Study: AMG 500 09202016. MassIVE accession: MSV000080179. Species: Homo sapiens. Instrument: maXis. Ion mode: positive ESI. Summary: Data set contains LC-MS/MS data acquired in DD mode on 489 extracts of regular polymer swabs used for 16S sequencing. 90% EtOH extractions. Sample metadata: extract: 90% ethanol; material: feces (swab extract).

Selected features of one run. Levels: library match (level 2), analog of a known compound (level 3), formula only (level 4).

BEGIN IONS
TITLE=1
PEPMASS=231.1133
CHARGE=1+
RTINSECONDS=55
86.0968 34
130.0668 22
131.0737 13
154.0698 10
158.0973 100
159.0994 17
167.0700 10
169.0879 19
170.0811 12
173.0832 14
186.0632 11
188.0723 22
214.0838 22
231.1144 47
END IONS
Assigned ions: 188.0723 C11H10NO2+, 158.0973 C11H12N+. Ion formula C13H15N2O2+; adduct and structure open. Estimated probability 1.00.
Ranked candidates for C13H14N2O2 [M+H]+: Tetrahydroharman-3-carboxylic acid, CC1NC(C(=O)O)Cc2c1[nH]c1ccccc21 15%; something else 85%

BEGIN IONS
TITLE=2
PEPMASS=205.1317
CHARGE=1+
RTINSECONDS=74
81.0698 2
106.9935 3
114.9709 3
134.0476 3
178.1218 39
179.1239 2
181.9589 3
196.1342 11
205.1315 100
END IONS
Ion formula C10H18N2NaO+; adduct and structure open. Estimated probability 0.94.

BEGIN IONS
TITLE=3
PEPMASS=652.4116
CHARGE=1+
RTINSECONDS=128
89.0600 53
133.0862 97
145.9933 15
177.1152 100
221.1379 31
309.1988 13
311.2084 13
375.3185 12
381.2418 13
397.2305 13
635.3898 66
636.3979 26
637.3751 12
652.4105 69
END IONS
Ion formula C28H62NO15+; adduct and structure open. Likely class: Organooxygen compounds. Estimated probability 0.96.

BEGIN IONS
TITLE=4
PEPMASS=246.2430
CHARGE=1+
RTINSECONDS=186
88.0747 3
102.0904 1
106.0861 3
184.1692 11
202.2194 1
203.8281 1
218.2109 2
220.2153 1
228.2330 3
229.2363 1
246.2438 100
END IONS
Peaks explained: 228.2330 C14H30NO+, 218.2109 C12H28NO2+, 184.1692 C11H22NO+. Ion formula C14H32NO2+; adduct and structure open. Estimated probability 0.99.

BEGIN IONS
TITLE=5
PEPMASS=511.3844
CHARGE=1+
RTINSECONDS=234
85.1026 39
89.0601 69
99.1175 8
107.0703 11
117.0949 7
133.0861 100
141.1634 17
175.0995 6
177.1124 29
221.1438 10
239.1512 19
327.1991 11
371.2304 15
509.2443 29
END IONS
Assigned ions: 371.2304 C16H35O9+, 239.1512 C10H23O6+, 177.1124 C8H17O4+, 141.1634 C10H21+, 133.0861 C6H13O3+, 89.0601 C4H9O2+. Ion C26H55O9+, likely [M+H]+ of C26H54O9; structure open. Estimated probability 0.91.
Ranked candidates for C26H54O9 [M+H]+: CCCCCCCCCCOCCOCCOCCOCCOCCOCCOCCOCCO 30%; CC(C)CCCCCCCOCCOCCOCCOCCOCCOCCOCCOCCO 4%; CCCCCC(CCC)COCCOCCOCCOCCOCCOCCOCCOCCO 4%; something else 62%

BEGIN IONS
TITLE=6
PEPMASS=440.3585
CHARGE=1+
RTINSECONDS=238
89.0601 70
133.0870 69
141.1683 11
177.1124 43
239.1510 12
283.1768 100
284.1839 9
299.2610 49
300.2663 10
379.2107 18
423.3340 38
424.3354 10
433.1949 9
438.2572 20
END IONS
Ion C22H50NO7+, likely [M+NH4]+ of C22H46O7; structure open. Estimated probability 0.97.
Ranked candidates for C22H46O7 [M+NH4]+: CCCCCCCCCCOCCOCCOCCOCCOCCOCCO 20%; CCCCCCCC(C)COCCOCCOCCOCCOCCOCCO 4%; something else 76%

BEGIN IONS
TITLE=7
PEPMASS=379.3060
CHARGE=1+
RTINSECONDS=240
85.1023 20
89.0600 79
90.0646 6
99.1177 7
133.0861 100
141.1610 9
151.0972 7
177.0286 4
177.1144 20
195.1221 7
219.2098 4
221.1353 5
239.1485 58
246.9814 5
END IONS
Ion C20H43O6+, likely [M+H]+ of C20H42O6; structure open. Estimated probability 0.97.
Ranked candidates for C20H42O6 [M+H]+: 2-[2-[2-[2-(2-decoxyethoxy)ethoxy]ethoxy]ethoxy]ethanol, CCCCCCCCCCOCCOCCOCCOCCOCCO 43%; CCCCCCCCC(C)OCCOCCOCCOCCOCCO 17%; CCCCCCC(C)CCOCCOCCOCCOCCOCCO 4%; something else 36%

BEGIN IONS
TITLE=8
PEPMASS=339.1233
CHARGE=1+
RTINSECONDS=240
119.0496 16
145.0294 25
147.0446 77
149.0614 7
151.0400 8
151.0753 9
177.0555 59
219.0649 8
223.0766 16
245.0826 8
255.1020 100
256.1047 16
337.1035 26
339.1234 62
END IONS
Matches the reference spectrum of Demethoxycurcumin. Formula C20H18O5, ion [M+H]+, structure COc1cc(C=CC(=O)CC(=O)C=Cc2ccc(O)cc2)ccc1O.

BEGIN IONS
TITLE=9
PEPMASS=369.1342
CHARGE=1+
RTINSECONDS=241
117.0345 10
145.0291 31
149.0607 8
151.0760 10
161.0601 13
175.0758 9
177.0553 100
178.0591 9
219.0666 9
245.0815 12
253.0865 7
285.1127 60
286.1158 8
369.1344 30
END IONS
Diagnostic: 177.0553 feruloyl acylium. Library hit: curcumin; C21H20O6; [M+H]+; COc1cc(C=CC(=O)CC(=O)C=Cc2ccc(O)c(OC)c2)ccc1O. The spectrum does not separate it from COc1ccc(C=CC(=O)CC(=O)C=Cc2cccc(O)c2OC)cc1O.

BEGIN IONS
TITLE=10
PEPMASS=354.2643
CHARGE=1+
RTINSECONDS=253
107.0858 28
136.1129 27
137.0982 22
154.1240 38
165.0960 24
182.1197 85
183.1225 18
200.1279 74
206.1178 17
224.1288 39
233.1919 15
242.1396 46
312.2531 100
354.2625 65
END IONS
Ion formula C20H36NO4+; adduct and structure open. Estimated probability 1.00.

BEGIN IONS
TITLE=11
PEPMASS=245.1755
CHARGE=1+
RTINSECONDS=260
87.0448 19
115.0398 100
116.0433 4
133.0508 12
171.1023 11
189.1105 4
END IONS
Ion C13H25O4+, likely [M+H]+ of C13H24O4; structure open. Estimated probability 0.99.
Ranked candidates for C13H24O4 [M+H]+: dibutyl pentanedioate, CCCCOC(=O)CCCC(=O)OCCCC 11%; bis(2-methylpropyl) pentanedioate, CC(C)COC(=O)CCCC(=O)OCC(C)C 9%; dibutyl 2-methylbutanedioate, CCCCOC(=O)CC(C)C(=O)OCCCC 6%; something else 74%

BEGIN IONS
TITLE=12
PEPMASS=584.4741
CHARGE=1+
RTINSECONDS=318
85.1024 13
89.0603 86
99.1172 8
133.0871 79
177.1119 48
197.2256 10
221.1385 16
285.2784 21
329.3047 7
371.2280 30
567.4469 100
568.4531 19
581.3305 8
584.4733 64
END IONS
Peaks explained: 567.4469 C30H63O9+, 133.0871 C6H13O3+, 89.0603 C4H9O2+. Ion C30H66NO9+, likely [M+NH4]+ of C30H62O9; structure open. Estimated probability 0.94.
Ranked candidates for C30H62O9 [M+NH4]+: CCCCCCCCCCCCCCOCCOCCOCCOCCOCCOCCOCCOCCO 51%; something else 49%

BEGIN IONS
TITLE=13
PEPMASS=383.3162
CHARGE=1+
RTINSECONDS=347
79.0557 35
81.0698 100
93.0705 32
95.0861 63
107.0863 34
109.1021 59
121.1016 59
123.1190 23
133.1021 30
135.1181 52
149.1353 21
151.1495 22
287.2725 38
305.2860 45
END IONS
Level 3: related to the [M+H]+ ion of Avocadene 2-acetate, C=CCCCCCCCCCCCC(O)CC(CO)OC(C)=O, with +C4H6 (+54.0470 Da). Formula C23H42O4, [M+H]+. The scaffold is a hypothesis.

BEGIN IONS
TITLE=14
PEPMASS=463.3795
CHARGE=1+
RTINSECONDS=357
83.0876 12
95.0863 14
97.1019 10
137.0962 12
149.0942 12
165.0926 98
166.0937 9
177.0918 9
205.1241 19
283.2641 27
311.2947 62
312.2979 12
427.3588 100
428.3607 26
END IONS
Ion C29H51O4+, likely [M+H]+ of C29H50O4; structure open. Estimated probability 0.96.
Ranked candidates for C29H50O4 [M+H]+: Cc1c(C)c2c(c(C)c1O)CCC(C)(CCCC(C)CCCC(C)(O)CCCC(C)(C)O)O2 11%; Cc1c(C)c2c(c(C)c1O)CC(OO)C(C)(CCCC(C)CCCC(C)CCCC(C)C)O2 3%; something else 86%

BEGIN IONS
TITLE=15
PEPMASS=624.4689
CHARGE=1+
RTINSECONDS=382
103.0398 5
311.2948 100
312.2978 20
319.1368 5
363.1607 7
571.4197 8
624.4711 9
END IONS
Ion C32H66NO10+, likely [M+NH4]+ of C32H62O10; structure open. Estimated probability 0.96.
Ranked candidates for C32H62O10 [M+NH4]+: polysorbate 60, CCCCCCCCCCCCCCCCCC(=O)OCCOCC(OCCO)C1OCC(OCCO)C1OCCO 30%; CCCCCCCCCCCCCCCCCC(=O)OCCOCCOCCOCCOCCOCCOCC(=O)O 30%; something else 40%

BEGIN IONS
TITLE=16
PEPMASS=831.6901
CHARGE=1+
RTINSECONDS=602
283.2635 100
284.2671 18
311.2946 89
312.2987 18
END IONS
Ion formula C48H95O10+; adduct and structure open. This ion alone may not settle the call. Estimated probability 0.92.
